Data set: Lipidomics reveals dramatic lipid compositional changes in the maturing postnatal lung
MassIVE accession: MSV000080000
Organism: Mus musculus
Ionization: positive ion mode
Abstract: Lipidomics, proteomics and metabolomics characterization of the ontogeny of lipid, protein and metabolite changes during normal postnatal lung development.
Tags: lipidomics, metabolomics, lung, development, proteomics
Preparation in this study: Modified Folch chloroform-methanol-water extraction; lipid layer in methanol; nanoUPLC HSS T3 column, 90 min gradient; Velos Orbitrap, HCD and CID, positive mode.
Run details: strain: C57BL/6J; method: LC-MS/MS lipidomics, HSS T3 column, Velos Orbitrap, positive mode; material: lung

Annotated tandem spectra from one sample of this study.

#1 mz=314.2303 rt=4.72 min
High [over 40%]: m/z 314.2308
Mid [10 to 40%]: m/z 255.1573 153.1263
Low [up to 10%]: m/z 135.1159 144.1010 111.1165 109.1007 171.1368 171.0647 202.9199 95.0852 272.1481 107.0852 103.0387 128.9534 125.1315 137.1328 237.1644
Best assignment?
The ion is C17H32NO4+.
Peak formulas, by exact mass: 95.0852: C7H11+; 109.1007: C8H13+; 111.1165: C8H15+; 135.1159: C10H15+; 144.1010: C7H14NO2+; 153.1263: C10H17O+; 171.0647: C8H11O4+; 171.1368: C10H19O2+; 255.1573: C14H23O4+; 314.2308: precursor

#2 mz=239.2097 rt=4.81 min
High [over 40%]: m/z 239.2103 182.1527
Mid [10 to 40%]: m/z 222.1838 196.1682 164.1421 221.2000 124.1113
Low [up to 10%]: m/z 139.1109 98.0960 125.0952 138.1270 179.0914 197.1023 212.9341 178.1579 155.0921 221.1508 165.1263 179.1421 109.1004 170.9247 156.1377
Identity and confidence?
C14H27N2O+; most likely C14H26N2O as [M+H]+. No structure assigned.
Peak formulas, by exact mass: 98.0960: C6H12N+; 124.1113: C8H14N+; 125.0952: C8H13O+; 138.1270: C9H16N+; 139.1109: C9H15O+; 164.1421: C11H18N+; 165.1263: C11H17O+; 178.1579: C12H20N+; 179.1421: C12H19O+; 182.1527: C11H20NO+; 196.1682: C12H22NO+; 221.2000: C14H25N2+; 222.1838: C14H24NO+; 239.2103: precursor

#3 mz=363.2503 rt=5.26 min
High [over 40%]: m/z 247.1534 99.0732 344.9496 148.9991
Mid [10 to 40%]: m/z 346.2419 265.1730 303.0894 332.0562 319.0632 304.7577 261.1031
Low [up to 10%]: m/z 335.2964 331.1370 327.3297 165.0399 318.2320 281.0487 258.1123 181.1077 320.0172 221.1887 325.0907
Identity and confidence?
Unassigned.

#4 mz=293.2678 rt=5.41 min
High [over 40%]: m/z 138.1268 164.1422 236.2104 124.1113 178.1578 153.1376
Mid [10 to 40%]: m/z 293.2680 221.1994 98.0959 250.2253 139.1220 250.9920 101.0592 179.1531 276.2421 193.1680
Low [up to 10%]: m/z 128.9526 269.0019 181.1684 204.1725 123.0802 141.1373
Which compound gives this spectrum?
C17H33N4+; most likely C17H32N4 as [M+H]+. No structure assigned.
Peak formulas, by exact mass: 98.0959: C6H12N+; 124.1113: C8H14N+; 138.1268: C9H16N+; 139.1220: C8H15N2+; 141.1373: C8H17N2+; 153.1376: C9H17N2+; 164.1422: C11H18N+; 178.1578: C12H20N+; 179.1531: C11H19N2+; 181.1684: C11H21N2+; 193.1680: C12H21N2+; 204.1725: C14H22N+; 221.1994: C14H25N2+; 236.2104: C14H26N3+; 250.2253: C15H28N3+; 276.2421: C17H30N3+; 293.2680: precursor

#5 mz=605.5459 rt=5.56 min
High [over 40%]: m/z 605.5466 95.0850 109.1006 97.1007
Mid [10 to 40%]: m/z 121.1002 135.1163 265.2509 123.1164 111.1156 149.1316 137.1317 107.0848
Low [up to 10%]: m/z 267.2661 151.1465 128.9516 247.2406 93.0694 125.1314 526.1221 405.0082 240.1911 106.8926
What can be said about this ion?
The ion is C39H73O4+. Likely class: Glycerolipids.
Peak formulas, by exact mass: 93.0694: C7H9+; 95.0850: C7H11+; 97.1007: C7H13+; 107.0848: C8H11+; 109.1006: C8H13+; 111.1156: C8H15+; 121.1002: C9H13+; 123.1164: C9H15+; 125.1314: C9H17+; 135.1163: C10H15+; 137.1317: C10H17+; 149.1316: C11H17+; 151.1465: C11H19+; 247.2406: C18H31+; 265.2509: C18H33O+; 267.2661: C18H35O+; 605.5466: precursor

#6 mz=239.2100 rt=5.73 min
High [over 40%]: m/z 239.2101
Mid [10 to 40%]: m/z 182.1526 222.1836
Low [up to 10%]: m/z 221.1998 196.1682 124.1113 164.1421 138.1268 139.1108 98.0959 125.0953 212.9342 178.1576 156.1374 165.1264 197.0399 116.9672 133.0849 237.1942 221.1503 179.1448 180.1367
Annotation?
C14H27N2O+; most likely C14H26N2O as [M+H]+. No structure assigned.
Peak formulas, by exact mass: 98.0959: C6H12N+; 124.1113: C8H14N+; 125.0953: C8H13O+; 138.1268: C9H16N+; 139.1108: C9H15O+; 164.1421: C11H18N+; 178.1576: C12H20N+; 182.1526: C11H20NO+; 196.1682: C12H22NO+; 221.1998: C14H25N2+; 222.1836: C14H24NO+; 239.2101: precursor

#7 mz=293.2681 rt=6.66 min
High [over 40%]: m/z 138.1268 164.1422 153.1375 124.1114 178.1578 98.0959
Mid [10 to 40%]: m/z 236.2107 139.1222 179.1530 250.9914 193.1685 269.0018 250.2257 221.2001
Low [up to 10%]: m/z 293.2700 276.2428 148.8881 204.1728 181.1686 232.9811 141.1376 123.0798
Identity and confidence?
C17H33N4+; most likely C17H32N4 as [M+H]+. No structure assigned.
Peak formulas, by exact mass: 98.0959: C6H12N+; 124.1114: C8H14N+; 138.1268: C9H16N+; 139.1222: C8H15N2+; 141.1376: C8H17N2+; 153.1375: C9H17N2+; 164.1422: C11H18N+; 178.1578: C12H20N+; 179.1530: C11H19N2+; 181.1686: C11H21N2+; 193.1685: C12H21N2+; 204.1728: C14H22N+; 221.2001: C14H25N2+; 236.2107: C14H26N3+; 250.2257: C15H28N3+; 276.2428: C17H30N3+; 293.2700: precursor

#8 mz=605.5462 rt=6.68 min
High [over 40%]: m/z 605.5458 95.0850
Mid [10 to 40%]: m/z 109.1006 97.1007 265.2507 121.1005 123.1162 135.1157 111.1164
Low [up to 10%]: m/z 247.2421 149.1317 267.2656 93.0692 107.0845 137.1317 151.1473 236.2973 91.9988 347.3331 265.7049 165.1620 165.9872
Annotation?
C39H73O4+; most likely C39H74O5 as [M+H-H2O]+. No structure assigned.
Peak formulas, by exact mass: 93.0692: C7H9+; 95.0850: C7H11+; 97.1007: C7H13+; 107.0845: C8H11+; 109.1006: C8H13+; 111.1164: C8H15+; 121.1005: C9H13+; 123.1162: C9H15+; 135.1157: C10H15+; 137.1317: C10H17+; 149.1317: C11H17+; 151.1473: C11H19+; 165.1620: C12H21+; 265.2507: C18H33O+; 267.2656: C18H35O+; 605.5458: precursor

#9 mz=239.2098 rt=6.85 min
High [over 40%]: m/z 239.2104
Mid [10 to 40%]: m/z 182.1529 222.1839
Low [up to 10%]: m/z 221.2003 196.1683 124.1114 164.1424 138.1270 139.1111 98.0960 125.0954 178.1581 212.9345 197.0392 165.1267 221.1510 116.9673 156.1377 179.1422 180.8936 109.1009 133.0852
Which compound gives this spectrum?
C14H27N2O+; most likely C14H26N2O as [M+H]+. No structure assigned.
Peak formulas, by exact mass: 98.0960: C6H12N+; 124.1114: C8H14N+; 125.0954: C8H13O+; 138.1270: C9H16N+; 139.1111: C9H15O+; 164.1424: C11H18N+; 165.1267: C11H17O+; 178.1581: C12H20N+; 182.1529: C11H20NO+; 196.1683: C12H22NO+; 221.2003: C14H25N2+; 222.1839: C14H24NO+; 239.2104: precursor

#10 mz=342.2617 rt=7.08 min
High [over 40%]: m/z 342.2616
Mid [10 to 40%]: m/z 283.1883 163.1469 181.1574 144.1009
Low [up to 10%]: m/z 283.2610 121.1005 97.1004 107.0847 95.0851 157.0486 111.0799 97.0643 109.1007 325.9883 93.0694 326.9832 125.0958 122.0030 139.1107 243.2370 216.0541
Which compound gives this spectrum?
The ion is C19H36NO4+.
Peak formulas, by exact mass: 93.0694: C7H9+; 95.0851: C7H11+; 97.0643: C6H9O+; 97.1004: C7H13+; 107.0847: C8H11+; 109.1007: C8H13+; 111.0799: C7H11O+; 121.1005: C9H13+; 125.0958: C8H13O+; 144.1009: C7H14NO2+; 157.0486: C7H9O4+; 163.1469: C12H19+; 181.1574: C12H21O+; 283.1883: C16H27O4+; 283.2610: C18H35O2+; 342.2616: precursor

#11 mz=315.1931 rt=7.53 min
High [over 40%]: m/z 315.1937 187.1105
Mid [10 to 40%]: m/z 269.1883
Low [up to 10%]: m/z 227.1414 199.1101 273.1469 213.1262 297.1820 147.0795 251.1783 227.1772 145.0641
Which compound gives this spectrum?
Neutral formula C20H26O3 ([M+H]+); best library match 1,4a-dimethyl-9-oxo-7-propan-2-yl-3,4,10,10a-tetrahydro-2H-phenanthrene-1-carboxylic acid, SMILES CC(C)c1ccc2c(c1)C(=O)CC1C(C)(C(=O)O)CCCC21C.
Peak formulas, by exact mass: 145.0641: C10H9O+; 147.0795: C10H11O+; 187.1105: C13H15O+; 199.1101: C14H15O+; 213.1262: C15H17O+; 227.1414: C16H19O+; 227.1772: C17H23+; 251.1783: C19H23+; 269.1883: C19H25O+; 273.1469: C17H21O3+; 315.1937: precursor

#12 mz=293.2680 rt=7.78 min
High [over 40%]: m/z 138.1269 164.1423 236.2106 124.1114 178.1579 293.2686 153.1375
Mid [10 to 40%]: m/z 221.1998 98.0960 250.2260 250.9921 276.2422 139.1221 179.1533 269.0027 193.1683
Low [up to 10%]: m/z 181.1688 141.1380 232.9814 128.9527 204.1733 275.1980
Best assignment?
C17H33N4+; most likely C17H32N4 as [M+H]+. No structure assigned.
Peak formulas, by exact mass: 98.0960: C6H12N+; 124.1114: C8H14N+; 138.1269: C9H16N+; 139.1221: C8H15N2+; 141.1380: C8H17N2+; 153.1375: C9H17N2+; 164.1423: C11H18N+; 178.1579: C12H20N+; 179.1533: C11H19N2+; 181.1688: C11H21N2+; 193.1683: C12H21N2+; 204.1733: C14H22N+; 221.1998: C14H25N2+; 236.2106: C14H26N3+; 250.2260: C15H28N3+; 276.2422: C17H30N3+; 293.2686: precursor

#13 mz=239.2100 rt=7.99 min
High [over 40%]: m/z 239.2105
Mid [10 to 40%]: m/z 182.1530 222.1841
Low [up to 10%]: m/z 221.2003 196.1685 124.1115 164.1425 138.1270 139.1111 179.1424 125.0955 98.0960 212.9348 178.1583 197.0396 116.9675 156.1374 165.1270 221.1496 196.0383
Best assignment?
C14H27N2O+; most likely C14H26N2O as [M+H]+. No structure assigned.
Peak formulas, by exact mass: 98.0960: C6H12N+; 124.1115: C8H14N+; 125.0955: C8H13O+; 138.1270: C9H16N+; 139.1111: C9H15O+; 164.1425: C11H18N+; 178.1583: C12H20N+; 179.1424: C12H19O+; 182.1530: C11H20NO+; 196.1685: C12H22NO+; 221.2003: C14H25N2+; 222.1841: C14H24NO+; 239.2105: precursor

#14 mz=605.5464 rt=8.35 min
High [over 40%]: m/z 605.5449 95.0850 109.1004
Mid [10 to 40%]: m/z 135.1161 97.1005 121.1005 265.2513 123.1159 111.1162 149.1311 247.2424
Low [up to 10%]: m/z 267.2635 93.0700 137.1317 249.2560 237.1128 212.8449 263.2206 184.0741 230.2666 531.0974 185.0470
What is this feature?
The ion is C39H73O4+.
Peak formulas, by exact mass: 93.0700: C7H9+; 95.0850: C7H11+; 97.1005: C7H13+; 109.1004: C8H13+; 111.1162: C8H15+; 121.1005: C9H13+; 123.1159: C9H15+; 135.1161: C10H15+; 137.1317: C10H17+; 149.1311: C11H17+; 249.2560: C18H33+; 263.2206: C14H31O4+; 265.2513: C18H33O+; 605.5449: precursor

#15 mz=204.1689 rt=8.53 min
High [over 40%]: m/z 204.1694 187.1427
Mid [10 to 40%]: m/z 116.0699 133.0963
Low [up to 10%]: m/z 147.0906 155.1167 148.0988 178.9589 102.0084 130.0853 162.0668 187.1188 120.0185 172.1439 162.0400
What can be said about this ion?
The ion is C9H22N3O2+.
Chance of each structure for C9H21N3O2 [M+H]+: methyl N-[3-(4-aminobutylamino)propyl]carbamate, COC(=O)NCCCNCCCCN: 10%; NCCCNCCCCNC(=O)CO (in silico): 3%; methyl N-[4-(3-aminopropylamino)butyl]carbamate, COC(=O)NCCCCNCCCN (in silico): 3%; something else: 84%
Peak formulas, by exact mass: 116.0699: C5H10NO2+; 133.0963: C5H13N2O2+; 187.1427: C9H19N2O2+; 204.1694: precursor

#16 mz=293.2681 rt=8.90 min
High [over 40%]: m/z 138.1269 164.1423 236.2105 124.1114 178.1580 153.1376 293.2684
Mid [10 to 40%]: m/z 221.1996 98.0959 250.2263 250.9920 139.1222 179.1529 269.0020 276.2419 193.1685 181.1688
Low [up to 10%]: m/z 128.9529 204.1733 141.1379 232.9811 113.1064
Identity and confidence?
C17H33N4+; most likely C17H32N4 as [M+H]+. No structure assigned.
Peak formulas, by exact mass: 98.0959: C6H12N+; 124.1114: C8H14N+; 138.1269: C9H16N+; 139.1222: C8H15N2+; 141.1379: C8H17N2+; 153.1376: C9H17N2+; 164.1423: C11H18N+; 178.1580: C12H20N+; 179.1529: C11H19N2+; 181.1688: C11H21N2+; 193.1685: C12H21N2+; 204.1733: C14H22N+; 221.1996: C14H25N2+; 236.2105: C14H26N3+; 250.2263: C15H28N3+; 276.2419: C17H30N3+; 293.2684: precursor

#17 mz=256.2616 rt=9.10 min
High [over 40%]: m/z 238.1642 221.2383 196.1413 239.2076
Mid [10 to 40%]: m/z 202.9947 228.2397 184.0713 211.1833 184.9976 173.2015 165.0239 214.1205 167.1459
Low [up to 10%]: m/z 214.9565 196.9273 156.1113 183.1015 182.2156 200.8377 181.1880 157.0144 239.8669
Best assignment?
Not annotated.

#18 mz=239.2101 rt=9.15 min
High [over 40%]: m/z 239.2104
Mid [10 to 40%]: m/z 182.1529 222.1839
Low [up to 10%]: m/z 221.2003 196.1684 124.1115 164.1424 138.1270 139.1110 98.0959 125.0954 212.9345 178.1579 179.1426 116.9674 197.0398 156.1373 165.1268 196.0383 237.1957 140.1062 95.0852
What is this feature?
The ion is C14H27N2O+.
Peak formulas, by exact mass: 98.0959: C6H12N+; 124.1115: C8H14N+; 125.0954: C8H13O+; 138.1270: C9H16N+; 139.1110: C9H15O+; 156.1373: C9H18NO+; 164.1424: C11H18N+; 178.1579: C12H20N+; 179.1426: C12H19O+; 182.1529: C11H20NO+; 196.1684: C12H22NO+; 221.2003: C14H25N2+; 222.1839: C14H24NO+; 239.2104: precursor

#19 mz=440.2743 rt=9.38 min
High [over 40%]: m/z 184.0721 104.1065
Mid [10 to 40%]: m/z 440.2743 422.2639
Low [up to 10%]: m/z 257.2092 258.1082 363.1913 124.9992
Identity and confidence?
LPC 12:0, C20H42NO7P, [M+H]+; lysophosphatidylcholine by its class-specific fragments. The spectrum gives chain length, not branching or attachment site.
Peak formulas, by exact mass: 104.1065: C5H14NO+; 184.0721: C5H15NO4P+; 257.2092: C15H29O3+; 422.2639: C20H41NO6P+; 440.2743: precursor

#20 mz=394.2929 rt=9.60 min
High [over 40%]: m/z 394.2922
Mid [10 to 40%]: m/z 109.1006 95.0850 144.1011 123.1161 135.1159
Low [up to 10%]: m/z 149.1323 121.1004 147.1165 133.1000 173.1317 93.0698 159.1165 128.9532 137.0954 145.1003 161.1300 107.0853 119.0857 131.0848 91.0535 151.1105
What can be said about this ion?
The ion is C23H40NO4+. Likely class: Fatty Acyls.
Peak formulas, by exact mass: 91.0535: C7H7+; 93.0698: C7H9+; 95.0850: C7H11+; 107.0853: C8H11+; 109.1006: C8H13+; 119.0857: C9H11+; 121.1004: C9H13+; 123.1161: C9H15+; 131.0848: C10H11+; 133.1000: C10H13+; 135.1159: C10H15+; 137.0954: C9H13O+; 144.1011: C7H14NO2+; 145.1003: C11H13+; 147.1165: C11H15+; 149.1323: C11H17+; 151.1105: C10H15O+; 159.1165: C12H15+; 173.1317: C13H17+; 394.2922: precursor

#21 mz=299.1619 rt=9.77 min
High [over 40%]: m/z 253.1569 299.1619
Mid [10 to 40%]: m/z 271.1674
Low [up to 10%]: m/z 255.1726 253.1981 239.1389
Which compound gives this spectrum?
The ion is C19H23O3+.
Peak formulas, by exact mass: 253.1569: C18H21O+; 255.1726: C18H23O+; 271.1674: C18H23O2+; 299.1619: precursor

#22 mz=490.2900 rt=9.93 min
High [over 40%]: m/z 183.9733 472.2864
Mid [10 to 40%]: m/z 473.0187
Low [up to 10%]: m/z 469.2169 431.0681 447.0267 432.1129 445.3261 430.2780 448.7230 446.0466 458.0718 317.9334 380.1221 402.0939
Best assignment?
Unknown.

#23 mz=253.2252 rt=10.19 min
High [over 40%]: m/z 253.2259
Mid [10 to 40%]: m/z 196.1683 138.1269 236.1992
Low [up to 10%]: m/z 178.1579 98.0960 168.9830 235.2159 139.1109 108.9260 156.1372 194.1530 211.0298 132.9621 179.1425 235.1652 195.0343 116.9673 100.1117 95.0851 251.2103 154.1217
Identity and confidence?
The ion is C15H29N2O+.
Peak formulas, by exact mass: 98.0960: C6H12N+; 138.1269: C9H16N+; 139.1109: C9H15O+; 156.1372: C9H18NO+; 178.1579: C12H20N+; 196.1683: C12H22NO+; 235.2159: C15H27N2+; 236.1992: C15H26NO+; 253.2259: precursor

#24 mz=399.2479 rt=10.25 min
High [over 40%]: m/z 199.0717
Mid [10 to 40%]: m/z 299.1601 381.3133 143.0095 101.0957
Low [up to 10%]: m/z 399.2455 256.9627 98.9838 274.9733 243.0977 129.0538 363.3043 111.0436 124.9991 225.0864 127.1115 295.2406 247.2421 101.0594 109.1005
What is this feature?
C18H39O7P, [M+H]+: Tri(butoxyethyl)phosphate or an isomer (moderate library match). CCCCOCCOP(=O)(OCCOCCCC)OCCOCCCC.
Peak formulas, by exact mass: 98.9838: H4O4P+; 101.0957: C6H13O+; 124.9991: C2H6O4P+; 143.0095: C2H8O5P+; 199.0717: C6H16O5P+; 225.0864: C8H18O5P+; 243.0977: C8H20O6P+; 299.1601: C12H28O6P+; 399.2455: precursor

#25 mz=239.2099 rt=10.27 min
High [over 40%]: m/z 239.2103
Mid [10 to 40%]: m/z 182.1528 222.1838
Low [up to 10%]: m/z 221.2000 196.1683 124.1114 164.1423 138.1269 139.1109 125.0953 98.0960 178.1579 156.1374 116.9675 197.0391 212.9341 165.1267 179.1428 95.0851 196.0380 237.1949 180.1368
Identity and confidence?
C14H27N2O+; most likely C14H26N2O as [M+H]+. No structure assigned.
Peak formulas, by exact mass: 98.0960: C6H12N+; 124.1114: C8H14N+; 125.0953: C8H13O+; 138.1269: C9H16N+; 139.1109: C9H15O+; 156.1374: C9H18NO+; 164.1423: C11H18N+; 178.1579: C12H20N+; 182.1528: C11H20NO+; 196.1683: C12H22NO+; 221.2000: C14H25N2+; 222.1838: C14H24NO+; 239.2103: precursor
